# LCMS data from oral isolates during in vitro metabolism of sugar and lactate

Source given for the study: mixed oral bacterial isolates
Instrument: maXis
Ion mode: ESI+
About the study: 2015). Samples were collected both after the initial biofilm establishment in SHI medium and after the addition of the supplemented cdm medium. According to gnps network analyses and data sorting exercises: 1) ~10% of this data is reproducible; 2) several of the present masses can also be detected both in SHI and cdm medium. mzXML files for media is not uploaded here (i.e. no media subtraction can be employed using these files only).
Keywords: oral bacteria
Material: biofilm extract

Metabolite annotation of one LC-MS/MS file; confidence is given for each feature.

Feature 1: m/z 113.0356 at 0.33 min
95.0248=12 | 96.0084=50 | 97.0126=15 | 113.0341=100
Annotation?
C4H5N2O2+; most likely C4H4N2O2 as [M+H]+. No structure assigned. Estimated probability 0.98.
Assigned peaks: 95.0248 = C4H3N2O+ (loss of H2O); 96.0084 = C4H2NO2+ (loss of NH3); 113.0341 = C4H5N2O2+ (precursor)
Candidates for C4H4N2O2 [M+H]+, with the chance of each: 0.28 Uracil, O=c1cc[nH]c(=O)[nH]1; 0.04 2-amino-3-hydroxy-4-iminocyclobut-2-en-1-one, N=c1c(O)c(N)c1=O; 0.68 none of these

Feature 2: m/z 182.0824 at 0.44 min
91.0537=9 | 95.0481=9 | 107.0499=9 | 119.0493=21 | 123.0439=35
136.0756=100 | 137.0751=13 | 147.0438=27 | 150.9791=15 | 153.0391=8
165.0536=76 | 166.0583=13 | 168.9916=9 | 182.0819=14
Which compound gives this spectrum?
Level 4: C9H12NO3+.
Assigned peaks: 91.0537 = C7H7+ (loss of C2H5NO3); 95.0481 = C6H7O+ (loss of C3H5NO2); 107.0499 = C7H7O+ (loss of C2H5NO2); 119.0493 = C8H7O+ (loss of CH5NO2); 123.0439 = C7H7O2+ (loss of C2H5NO); 136.0756 = C8H10NO+ (loss of CH2O2); 147.0438 = C9H7O2+ (loss of H2O + NH3); 165.0536 = C9H9O3+ (loss of NH3); 182.0819 = C9H12NO3+ (precursor)

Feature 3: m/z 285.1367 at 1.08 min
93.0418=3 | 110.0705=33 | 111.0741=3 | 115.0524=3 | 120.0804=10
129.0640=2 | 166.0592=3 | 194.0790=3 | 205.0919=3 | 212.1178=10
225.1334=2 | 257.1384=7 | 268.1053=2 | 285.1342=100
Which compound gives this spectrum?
Composition C15H17N4O2+; not identified further. Estimated probability 1.00.
Assigned peaks: 110.0705 = C5H8N3+ (loss of C10H9NO2); 115.0524 = C9H7+ (loss of C6H10N4O2); 120.0804 = C8H10N+ (loss of C7H7N3O2); 129.0640 = C5H9N2O2+ (loss of C10H8N2); 166.0592 = C7H8N3O2+ (loss of C8H9N); 212.1178 = C13H14N3+ (loss of C2H3NO2); 257.1384 = C14H17N4O+ (loss of CO); 268.1053 = C15H14N3O2+ (loss of NH3); 285.1342 = C15H17N4O2+ (precursor)
Candidates, with the chance of each: 0.49 CYCLO(-HIS-PHE), O=C1NC(Cc2cnc[nH]2)C(=O)NC1Cc1ccccc1 as [M+H]+; 0.14 Phe-his, NC(Cc1ccccc1)C(=O)NC(Cc1cnc[nH]1)C(=O)O as [M+H-H2O]+; 0.37 none of these
